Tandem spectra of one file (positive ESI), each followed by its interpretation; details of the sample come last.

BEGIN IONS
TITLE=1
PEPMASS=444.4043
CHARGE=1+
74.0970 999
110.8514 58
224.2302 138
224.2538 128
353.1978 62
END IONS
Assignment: Composition C26H54NO4+; not identified further. Class: Glycerolipids. RT = 389 s.
Peaks:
m/z 74.0970 C4H12N+

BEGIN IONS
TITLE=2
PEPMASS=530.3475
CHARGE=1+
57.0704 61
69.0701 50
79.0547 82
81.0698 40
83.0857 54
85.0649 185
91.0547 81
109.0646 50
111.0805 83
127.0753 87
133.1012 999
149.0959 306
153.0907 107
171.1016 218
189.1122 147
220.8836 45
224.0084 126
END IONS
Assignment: Composition C31H48NO6+; not identified further. RT = 361 s.
Peaks:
m/z 189.1122 C9H17O4+
m/z 171.1016 C9H15O3+
m/z 153.0907 C9H13O2+
m/z 149.0959 C10H13O+
m/z 133.1012 C10H13+
m/z 127.0753 C7H11O2+
m/z 111.0805 C7H11O+
m/z 109.0646 C7H9O+
m/z 91.0547 C7H7+
m/z 85.0649 C5H9O+
m/z 83.0857 C6H11+
m/z 79.0547 C6H7+
m/z 69.0701 C5H9+
m/z 57.0704 C4H9+

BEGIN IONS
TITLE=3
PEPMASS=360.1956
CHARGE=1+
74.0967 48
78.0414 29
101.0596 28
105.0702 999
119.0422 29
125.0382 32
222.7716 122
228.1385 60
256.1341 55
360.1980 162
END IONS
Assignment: Best ion formula, uncertain: C24H26NO2+. RT = 264 s.
Peaks:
m/z 360.1980 precursor
m/z 256.1341 C16H18NO2+ (loss of C8H8)
m/z 228.1385 C15H18NO+ (loss of C9H8O)
m/z 105.0702 C8H9+
m/z 74.0967 C4H12N+

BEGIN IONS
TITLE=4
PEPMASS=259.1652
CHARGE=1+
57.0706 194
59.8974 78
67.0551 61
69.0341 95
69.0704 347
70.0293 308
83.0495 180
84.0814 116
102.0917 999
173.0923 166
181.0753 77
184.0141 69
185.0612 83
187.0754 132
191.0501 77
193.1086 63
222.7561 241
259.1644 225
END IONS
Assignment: Composition C12H23N2O4+; not identified further. RT = 175 s.
Peaks:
m/z 259.1644 precursor
m/z 173.0923 C7H13N2O3+ (loss of C5H10O)
m/z 102.0917 C5H12NO+ (loss of C7H11NO3)
m/z 84.0814 C5H10N+ (loss of C7H13NO4)
m/z 83.0495 C5H7O+ (loss of C7H16N2O3)
m/z 70.0293 C3H4NO+ (loss of C9H19NO3)
m/z 69.0704 C5H9+ (loss of C7H14N2O4)
m/z 69.0341 C4H5O+ (loss of C8H18N2O3)
m/z 67.0551 C5H7+ (loss of C7H16N2O4)
m/z 57.0706 C4H9+
Chance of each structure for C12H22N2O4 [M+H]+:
14% 1,4-dihydroxy-3,6-bis(2-methylpropyl)piperazine-2,5-dione, CC(C)CC1C(=O)N(O)C(CC(C)C)C(=O)N1O
7% 3,6-bis[(2R)-butan-2-yl]-1,4-dihydroxypiperazine-2,5-dione, CCC(C)C1C(=O)N(O)C(C(C)CC)C(=O)N1O
79% not listed

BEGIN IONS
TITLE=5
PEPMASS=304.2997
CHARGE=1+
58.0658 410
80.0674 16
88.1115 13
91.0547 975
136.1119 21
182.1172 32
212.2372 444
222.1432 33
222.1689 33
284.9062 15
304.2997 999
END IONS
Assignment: Composition C21H38N+; not identified further. Class: Benzene and substituted derivatives. RT = 296 s.
Peaks:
m/z 304.2997 precursor
m/z 212.2372 C14H30N+ (loss of C7H8)
m/z 91.0547 C7H7+
m/z 58.0658 C3H8N+

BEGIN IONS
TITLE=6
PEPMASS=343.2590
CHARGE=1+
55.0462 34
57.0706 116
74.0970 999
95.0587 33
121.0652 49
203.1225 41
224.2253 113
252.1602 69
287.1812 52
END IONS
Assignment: Composition C18H35N2O4+; not identified further. RT = 193 s.
Peaks:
m/z 121.0652 C8H9O+
m/z 74.0970 C4H12N+
m/z 57.0706 C4H9+

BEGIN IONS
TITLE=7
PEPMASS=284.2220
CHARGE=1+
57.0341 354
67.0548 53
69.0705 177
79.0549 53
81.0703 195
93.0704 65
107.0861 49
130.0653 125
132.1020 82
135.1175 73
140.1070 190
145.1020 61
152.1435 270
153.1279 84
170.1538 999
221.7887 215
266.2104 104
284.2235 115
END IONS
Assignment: Ion C16H30NO3+, likely [M+H]+ of C16H29NO3; structure open. RT = 252 s.
Peaks:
m/z 284.2235 precursor
m/z 170.1538 C10H20NO+ (loss of C6H10O2)
m/z 153.1279 C10H17O+ (loss of C6H13NO2)
m/z 152.1435 C10H18N+ (loss of C6H12O3)
m/z 145.1020 C11H13+ (loss of C5H17NO3)
m/z 140.1070 C8H14NO+ (loss of C8H16O2)
m/z 135.1175 C10H15+ (loss of C6H15NO3)
m/z 132.1020 C6H14NO2+ (loss of C10H16O)
m/z 130.0653 C9H8N+ (loss of C7H22O3)
m/z 107.0861 C8H11+ (loss of C8H19NO3)
m/z 93.0704 C7H9+ (loss of C9H21NO3)
m/z 81.0703 C6H9+
m/z 79.0549 C6H7+
m/z 69.0705 C5H9+
m/z 67.0548 C5H7+
m/z 57.0341 C3H5O+

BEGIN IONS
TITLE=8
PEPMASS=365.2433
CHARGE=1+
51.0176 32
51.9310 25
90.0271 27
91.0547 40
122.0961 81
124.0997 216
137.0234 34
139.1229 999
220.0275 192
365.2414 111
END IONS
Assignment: Composition C20H33N2O4+; not identified further. RT = 173 s.
Peaks:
m/z 365.2414 precursor
m/z 139.1229 C8H15N2+
m/z 122.0961 C8H12N+
m/z 91.0547 C7H7+

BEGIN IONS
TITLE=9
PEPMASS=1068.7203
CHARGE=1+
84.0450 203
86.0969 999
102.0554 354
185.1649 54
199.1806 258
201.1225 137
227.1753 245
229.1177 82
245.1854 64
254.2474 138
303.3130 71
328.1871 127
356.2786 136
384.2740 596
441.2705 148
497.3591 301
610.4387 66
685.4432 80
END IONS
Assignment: Formula only (level 4): ion C54H98N7O14+; adduct uncertain. RT = 368 s.
Peaks:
m/z 685.4432 C39H61N2O8+
m/z 610.4387 C28H60N5O9+
m/z 328.1871 C15H26N3O5+
m/z 303.3130 C16H39N4O+
m/z 254.2474 C16H32NO+
m/z 245.1854 C12H25N2O3+
m/z 227.1753 C12H23N2O2+
m/z 199.1806 C11H23N2O+
m/z 185.1649 C10H21N2O+
m/z 102.0554 C4H8NO2+
m/z 86.0969 C5H12N+
m/z 84.0450 C4H6NO+

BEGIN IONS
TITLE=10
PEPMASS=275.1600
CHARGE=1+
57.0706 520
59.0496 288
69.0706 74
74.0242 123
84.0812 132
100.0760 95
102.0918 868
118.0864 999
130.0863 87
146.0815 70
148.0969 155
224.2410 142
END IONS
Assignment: Composition C12H23N2O5+; not identified further. RT = 212 s.
Peaks:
m/z 148.0969 C6H14NO3+ (loss of C6H9NO2)
m/z 146.0815 C6H12NO3+ (loss of C6H11NO2)
m/z 130.0863 C6H12NO2+ (loss of C6H11NO3)
m/z 118.0864 C5H12NO2+ (loss of C7H11NO3)
m/z 102.0918 C5H12NO+ (loss of C7H11NO4)
m/z 100.0760 C5H10NO+ (loss of C7H13NO4)
m/z 84.0812 C5H10N+ (loss of C7H13NO5)
m/z 74.0242 C2H4NO2+
m/z 69.0706 C5H9+
m/z 59.0496 C3H7O+
m/z 57.0706 C4H9+

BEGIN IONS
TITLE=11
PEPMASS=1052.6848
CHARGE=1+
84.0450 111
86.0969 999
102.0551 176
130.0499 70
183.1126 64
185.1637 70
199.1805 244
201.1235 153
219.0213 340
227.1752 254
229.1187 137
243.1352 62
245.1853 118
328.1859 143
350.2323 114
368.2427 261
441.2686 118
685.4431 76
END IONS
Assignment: Ion C53H94N7O14+, likely [M+NH4]+ of C53H90N6O14; structure open. Class: Peptidomimetics. RT = 357 s.
Peaks:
m/z 685.4431 C39H61N2O8+
m/z 368.2427 C20H34NO5+
m/z 350.2323 C20H32NO4+
m/z 328.1859 C13H24N6O4+•
m/z 229.1187 C10H17N2O4+
m/z 227.1752 C12H23N2O2+
m/z 201.1235 C9H17N2O3+
m/z 199.1805 C11H23N2O+
m/z 183.1126 C9H15N2O2+
m/z 130.0499 C5H8NO3+
m/z 102.0551 C4H8NO2+
m/z 86.0969 C5H12N+
m/z 84.0450 C4H6NO+

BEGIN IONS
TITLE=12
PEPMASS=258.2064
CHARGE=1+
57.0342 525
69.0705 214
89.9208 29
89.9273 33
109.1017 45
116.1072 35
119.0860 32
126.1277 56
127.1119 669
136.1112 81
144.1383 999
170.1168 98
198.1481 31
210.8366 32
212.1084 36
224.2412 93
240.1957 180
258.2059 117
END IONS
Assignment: Ion C14H28NO3+, likely [M+H]+ of C14H27NO3; structure open. RT = 212 s.
Peaks:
m/z 258.2059 precursor
m/z 240.1957 C14H26NO2+ (loss of H2O)
m/z 144.1383 C8H18NO+ (loss of C6H10O2)
m/z 127.1119 C8H15O+ (loss of C6H13NO2)
m/z 126.1277 C8H16N+ (loss of C6H12O3)
m/z 109.1017 C8H13+ (loss of C6H15NO3)
m/z 69.0705 C5H9+ (loss of C9H19NO3)
m/z 57.0342 C3H5O+

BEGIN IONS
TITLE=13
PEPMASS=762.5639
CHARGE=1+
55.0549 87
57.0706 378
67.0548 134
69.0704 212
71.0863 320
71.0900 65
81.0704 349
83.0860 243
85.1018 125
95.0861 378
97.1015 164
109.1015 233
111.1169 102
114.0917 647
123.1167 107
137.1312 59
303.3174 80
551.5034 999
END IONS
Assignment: Ion C41H81NO9P+, likely [M+H]+ of C41H80NO9P; structure open. Class: Glycerophospholipids. RT = 474 s.
Peaks:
m/z 551.5034 C35H67O4+
m/z 123.1167 C9H15+
m/z 114.0917 C6H12NO+
m/z 111.1169 C8H15+
m/z 109.1015 C8H13+
m/z 97.1015 C7H13+
m/z 95.0861 C7H11+
m/z 85.1018 C6H13+
m/z 83.0860 C6H11+
m/z 81.0704 C6H9+
m/z 71.0863 C5H11+
m/z 69.0704 C5H9+
m/z 67.0548 C5H7+
m/z 57.0706 C4H9+
m/z 55.0549 C4H7+
Chance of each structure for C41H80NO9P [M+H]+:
44% CCCCCCCCCCCCCCCC(=O)OCC(COP(=O)(O)OCCNC(=O)CCC)OC(=O)CCCCCCCCCCCCCCC
3% CCCCCCCCCCCCCCCCC(=O)OCC(COP(=O)(O)OCCNC(C)=O)OC(=O)CCCCCCCCCCCCCCCC
53% not listed

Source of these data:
Listed for the study as a whole: Botrytis cinerea, Bacillus subtilis
Mass spectrometer: Q Exactive HF
Method: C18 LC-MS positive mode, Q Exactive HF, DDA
Data set: Botrytis-Bacillus - Interaction
Repository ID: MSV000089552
